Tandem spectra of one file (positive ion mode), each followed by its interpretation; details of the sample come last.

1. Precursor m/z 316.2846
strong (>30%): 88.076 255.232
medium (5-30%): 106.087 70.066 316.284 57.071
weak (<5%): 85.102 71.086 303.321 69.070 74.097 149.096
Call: Likely formula C18H37NO3 ([M+H]+, ion C18H38NO3+). It comes off at 8.6 min.
Annotated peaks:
m/z 57.071 C4H9+
m/z 70.066 C4H8N+
m/z 88.076 C4H10NO+
m/z 106.087 C4H12NO2+
m/z 255.232 C16H31O2+ (C2H7NO lost)
m/z 316.284 C18H38NO3+ precursor
Ranked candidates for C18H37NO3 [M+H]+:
N,N-bis(2-hydroxyethyl)tetradecanamide, CCCCCCCCCCCCCC(=O)N(CCO)CCO (57%)
something else (43%)

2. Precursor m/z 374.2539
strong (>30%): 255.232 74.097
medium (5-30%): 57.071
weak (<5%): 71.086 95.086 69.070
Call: Ion formula probably C19H36NO6+. It comes off at 8.7 min.
Annotated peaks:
m/z 57.071 C4H9+
m/z 71.086 C5H11+
m/z 74.097 C4H12N+
m/z 255.232 C16H31O2+ (C3H5NO4 lost)

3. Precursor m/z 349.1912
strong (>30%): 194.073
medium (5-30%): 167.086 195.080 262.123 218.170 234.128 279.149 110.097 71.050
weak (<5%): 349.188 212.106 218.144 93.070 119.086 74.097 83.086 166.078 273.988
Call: Ion formula C22H25N2O2+; adduct and structure open. It comes off at 9.1 min.
Annotated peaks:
m/z 71.050 C4H7O+
m/z 110.097 C7H12N+
m/z 167.086 C13H11+ (C9H14N2O2 lost)
m/z 194.073 C14H10O+•
m/z 195.080 C14H11O+ (C8H14N2O lost)
m/z 234.128 C17H16N+ (C5H9NO2 lost)
m/z 262.123 C18H16NO+ (C4H9NO lost)
m/z 279.149 C18H19N2O+ (C4H6O lost)
m/z 349.188 C22H25N2O2+ precursor

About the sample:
Source given for the study: environmental samples
Mass spectrometer: Q Exactive
Run details: material: seawater dissolved organic matter (PPL extract); method: LC-MS/MS positive mode, Q Exactive; setting: CTD cast seawater
Project: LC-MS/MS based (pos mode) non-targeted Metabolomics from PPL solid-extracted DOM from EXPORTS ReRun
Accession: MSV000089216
